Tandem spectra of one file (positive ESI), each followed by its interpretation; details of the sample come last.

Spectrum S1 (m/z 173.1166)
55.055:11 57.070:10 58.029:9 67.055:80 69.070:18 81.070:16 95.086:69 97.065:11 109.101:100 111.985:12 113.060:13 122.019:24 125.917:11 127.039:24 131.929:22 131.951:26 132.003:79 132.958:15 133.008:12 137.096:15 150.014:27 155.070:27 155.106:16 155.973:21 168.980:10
Likely formula C9H16O3 ([M+H]+, ion C9H17O3+). It comes off at 7.0 min.
Peaks:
55.055 = C4H7+
57.070 = C4H9+
67.055 = C5H7+
69.070 = C5H9+
81.070 = C6H9+
95.086 = C7H11+
97.065 = C6H9O+
109.101 = C8H13+
113.060 = C6H9O2+
137.096 = C9H13O+
155.106 = C9H15O2+

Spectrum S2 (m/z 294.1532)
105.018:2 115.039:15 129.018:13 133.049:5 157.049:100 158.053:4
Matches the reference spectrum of Triethyl citrate. Formula C12H20O7, ion [M+NH4]+, structure CCOC(=O)CC(O)(CC(=O)OCC)C(=O)OCC. Class: Organic acids and derivatives / Carboxylic acids and derivatives. It comes off at 7.3 min.
Peaks:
105.018 = C3H5O4+
115.039 = C5H7O3+
129.018 = C5H5O4+
133.049 = C5H9O4+
157.049 = C7H9O4+

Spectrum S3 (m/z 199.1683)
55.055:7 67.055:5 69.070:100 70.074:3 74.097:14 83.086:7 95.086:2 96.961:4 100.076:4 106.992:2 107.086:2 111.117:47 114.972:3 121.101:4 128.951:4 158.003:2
Composition C12H23O2+; not identified further. It comes off at 6.2 min.
Peaks:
55.055 = C4H7+
67.055 = C5H7+
69.070 = C5H9+
83.086 = C6H11+
111.117 = C8H15+

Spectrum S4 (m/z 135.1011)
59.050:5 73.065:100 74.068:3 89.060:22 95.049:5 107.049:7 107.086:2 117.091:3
Composition C6H15O3+; not identified further. Likely class: Organooxygen compounds. It comes off at 5.6 min.
Peaks:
59.050 = C3H7O+
73.065 = C4H9O+
89.060 = C4H9O2+

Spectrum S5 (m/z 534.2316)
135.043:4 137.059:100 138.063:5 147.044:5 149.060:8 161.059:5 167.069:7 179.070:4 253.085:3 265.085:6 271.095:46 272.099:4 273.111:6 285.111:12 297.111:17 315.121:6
Likely formula C27H32O10 ([M+NH4]+, ion C27H36NO10+). Likely class: Dibenzylbutane lignans. It comes off at 7.5 min.
Structure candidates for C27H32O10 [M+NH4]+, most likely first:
COc1cc(C(O)C(CO)Oc2ccc(C(O)C(CO)c3ccc(O)c(OC)c3)cc2OC)ccc1O: 0.44
COc1cc(C(O)C(CO)Oc2ccc(C(O)C(CO)Oc3ccccc3OC)cc2OC)ccc1O: 0.06
not listed: 0.50
Peaks:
135.043 = C8H7O2+
137.059 = C8H9O2+
147.044 = C9H7O2+
149.060 = C9H9O2+
161.059 = C10H9O2+
167.069 = C9H11O3+
179.070 = C10H11O3+
265.085 = C17H13O3+
271.095 = C16H15O4+
273.111 = C16H17O4+
285.111 = C17H17O4+
297.111 = C18H17O4+
315.121 = C18H19O5+

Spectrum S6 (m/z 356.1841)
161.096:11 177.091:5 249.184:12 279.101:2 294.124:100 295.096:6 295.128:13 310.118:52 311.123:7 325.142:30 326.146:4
[M+H]+, C21H25NO4, O(C)c1cc2c3c(c1OC)-c1cc(OC)c(OC)cc1CC3N(C)CC2, Glaucine [level 2] Stereochemistry is not determined. (Alkaloids and derivatives / Aporphines). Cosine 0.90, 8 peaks. It comes off at 7.4 min.
Peaks:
279.101 = C18H15O3+
294.124 = C19H18O3+•
310.118 = C19H18O4+•
325.142 = C20H21O4+

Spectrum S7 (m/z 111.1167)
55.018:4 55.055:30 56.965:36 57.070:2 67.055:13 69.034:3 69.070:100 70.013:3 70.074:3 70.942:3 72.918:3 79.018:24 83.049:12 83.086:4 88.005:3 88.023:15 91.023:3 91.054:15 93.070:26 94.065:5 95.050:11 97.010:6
Composition C8H15+; not identified further. It comes off at 4.8 min.
Peaks:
55.055 = C4H7+
67.055 = C5H7+
69.070 = C5H9+

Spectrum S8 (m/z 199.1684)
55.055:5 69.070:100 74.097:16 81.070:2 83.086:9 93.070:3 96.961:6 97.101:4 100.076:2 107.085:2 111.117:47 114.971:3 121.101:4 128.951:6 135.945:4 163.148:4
Likely formula C12H22O2 ([M+H]+, ion C12H23O2+). It comes off at 4.9 min.
Peaks:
55.055 = C4H7+
69.070 = C5H9+
83.086 = C6H11+
97.101 = C7H13+
111.117 = C8H15+

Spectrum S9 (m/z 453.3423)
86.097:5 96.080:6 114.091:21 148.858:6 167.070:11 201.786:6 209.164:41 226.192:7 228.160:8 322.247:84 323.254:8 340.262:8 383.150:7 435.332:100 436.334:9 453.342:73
Composition C24H45N4O4+; not identified further. It comes off at 7.5 min.
Peaks:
86.097 = C5H12N+
96.080 = C6H10N+
114.091 = C6H12NO+
167.070 = C9H11O3+
209.164 = C12H21N2O+
226.192 = C12H24N3O+
228.160 = C12H22NO3+
322.247 = C18H32N3O2+
340.262 = C23H34NO+
435.332 = C24H43N4O3+
453.342 = C24H45N4O4+ (precursor)

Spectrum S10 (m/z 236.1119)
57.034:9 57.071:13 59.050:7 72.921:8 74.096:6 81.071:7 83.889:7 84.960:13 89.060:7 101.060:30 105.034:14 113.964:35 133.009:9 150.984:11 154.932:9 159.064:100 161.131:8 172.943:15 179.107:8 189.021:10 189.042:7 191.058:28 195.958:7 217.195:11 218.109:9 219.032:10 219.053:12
Likely formula C9H14O6 ([M+NH4]+, ion C9H18NO6+). It comes off at 4.8 min.
Structure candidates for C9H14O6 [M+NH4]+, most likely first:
1,1-diacetyloxypropan-2-yl acetate, CC(=O)OC(C)C(OC(C)=O)OC(C)=O: 0.10
triacetin, CC(=O)OCC(COC(C)=O)OC(C)=O: 0.10
not listed: 0.80
Peaks:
57.034 = C3H5O+
57.071 = C4H9+
59.050 = C3H7O+
81.071 = C6H9+
89.060 = C4H9O2+
101.060 = C5H9O2+
105.034 = C7H5O+
159.064 = C7H11O4+

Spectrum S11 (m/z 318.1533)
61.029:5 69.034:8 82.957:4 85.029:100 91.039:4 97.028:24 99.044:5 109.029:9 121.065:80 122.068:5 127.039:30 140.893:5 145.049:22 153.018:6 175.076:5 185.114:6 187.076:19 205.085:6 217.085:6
C14H20O7, seen as [M+NH4]+. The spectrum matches Salidroside, OCC1OC(OCCc2ccc(O)cc2)C(O)C(O)C1O (MSI level 2). The isomer 2-[4-(2-hydroxyethyl)phenoxy]-6-(hydroxymethyl)oxane-3,4,5-triol (OCCc1ccc(OC2OC(CO)C(O)C(O)C2O)cc1) fits about as well. (Organic oxygen compounds / Organooxygen compounds). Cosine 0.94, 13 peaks. It comes off at 3.8 min.
Peaks:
61.029 = C2H5O2+
69.034 = C4H5O+
85.029 = C4H5O2+
91.039 = C3H7O3+
97.028 = C5H5O2+
99.044 = C5H7O2+
109.029 = C6H5O2+
121.065 = C8H9O+
127.039 = C6H7O3+
145.049 = C6H9O4+
175.076 = C11H11O2+
187.076 = C12H11O2+
205.085 = C12H13O3+

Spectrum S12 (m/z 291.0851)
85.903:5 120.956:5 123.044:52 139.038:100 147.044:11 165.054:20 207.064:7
[M+H]+ of epicatechin (C15H14O6); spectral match. Oc1cc(O)c2c(c1)OC(c1ccc(O)c(O)c1)C(O)C2 The spectrum does not separate it from 3`,4,4`,5,7-Pentahydroxyflavan (Oc1cc(O)c2c(c1)OC(c1ccc(O)c(O)c1)CC2O). (Phenylpropanoids and polyketides > Flavonoids). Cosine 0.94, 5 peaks. It comes off at 5.5 min.
Peaks:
123.044 = C7H7O2+
139.038 = C7H7O3+
147.044 = C9H7O2+
165.054 = C9H9O3+
207.064 = C11H11O4+

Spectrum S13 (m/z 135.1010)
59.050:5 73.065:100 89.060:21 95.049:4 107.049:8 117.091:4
Composition C6H15O3+; not identified further. Likely class: Organooxygen compounds. It comes off at 5.1 min.
Peaks:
59.050 = C3H7O+
73.065 = C4H9O+
89.060 = C4H9O2+

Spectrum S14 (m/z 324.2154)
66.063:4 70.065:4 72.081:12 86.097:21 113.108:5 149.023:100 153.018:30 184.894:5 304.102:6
Composition C18H30NO4+; not identified further. Likely class: Benzene and substituted derivatives. It comes off at 7.3 min.
Peaks:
149.023 = C8H5O3+
153.018 = C7H5O4+

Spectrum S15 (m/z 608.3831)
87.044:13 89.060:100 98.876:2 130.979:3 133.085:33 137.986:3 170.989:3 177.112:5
Best structure, with high confidence: HO-PEG13-OH, OCCOCCOCCOCCOCCOCCOCCOCCOCCOCCOCCOCCOCCO (C26H54O14, [M+NH4]+). Likely class: Organooxygen compounds. It comes off at 7.4 min.
Structure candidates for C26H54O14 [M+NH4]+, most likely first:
HO-PEG13-OH, OCCOCCOCCOCCOCCOCCOCCOCCOCCOCCOCCOCCOCCO: 0.96
not listed: 0.04
Peaks:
87.044 = C4H7O2+
89.060 = C4H9O2+ from *CCOCCO
133.085 = C6H13O3+ from *CCOCCOCCO
177.112 = C8H17O4+ from *CCOCCOCCOCCO

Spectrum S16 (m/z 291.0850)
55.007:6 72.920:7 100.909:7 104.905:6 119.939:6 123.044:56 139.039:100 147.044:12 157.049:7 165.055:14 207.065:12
C15H14O6, seen as [M+H]+. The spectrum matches epicatechin, Oc1cc(O)c2c(c1)OC(c1ccc(O)c(O)c1)C(O)C2 (MSI level 2). Alternative with the same formula: 3`,4,4`,5,7-Pentahydroxyflavan (Oc1cc(O)c2c(c1)OC(c1ccc(O)c(O)c1)CC2O). (Flavonoids). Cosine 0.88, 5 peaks. It comes off at 6.1 min.
Peaks:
123.044 = C7H7O2+
139.039 = C7H7O3+
147.044 = C9H7O2+
165.055 = C9H9O3+
207.065 = C11H11O4+

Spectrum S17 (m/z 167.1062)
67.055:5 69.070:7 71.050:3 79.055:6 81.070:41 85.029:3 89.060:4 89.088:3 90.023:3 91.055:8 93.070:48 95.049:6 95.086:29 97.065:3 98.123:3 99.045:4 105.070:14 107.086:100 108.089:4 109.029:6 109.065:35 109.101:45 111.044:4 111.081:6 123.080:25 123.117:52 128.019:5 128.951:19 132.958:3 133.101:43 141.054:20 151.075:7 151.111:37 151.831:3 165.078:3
Composition C10H15O2+; not identified further. It comes off at 5.8 min.
Peaks:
67.055 = C5H7+
69.070 = C5H9+
79.055 = C6H7+
81.070 = C6H9+
91.055 = C7H7+
93.070 = C7H9+
95.049 = C6H7O+
95.086 = C7H11+
99.045 = C5H7O2+
105.070 = C8H9+
107.086 = C8H11+
109.029 = C6H5O2+
109.065 = C7H9O+
109.101 = C8H13+
111.044 = C6H7O2+
111.081 = C7H11O+
123.080 = C8H11O+
123.117 = C9H15+
151.075 = C9H11O2+

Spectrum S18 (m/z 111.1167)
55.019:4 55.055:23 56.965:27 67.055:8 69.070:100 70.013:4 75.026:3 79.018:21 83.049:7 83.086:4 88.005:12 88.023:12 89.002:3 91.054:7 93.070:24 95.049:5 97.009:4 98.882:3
Composition C8H15+; not identified further. It comes off at 5.5 min.
Peaks:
55.055 = C4H7+
67.055 = C5H7+
69.070 = C5H9+
83.086 = C6H11+

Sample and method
Organisms in the study include: Bacteria, Fungi
Instrument: Q Exactive Plus
Material: building material coupon swab
Setting: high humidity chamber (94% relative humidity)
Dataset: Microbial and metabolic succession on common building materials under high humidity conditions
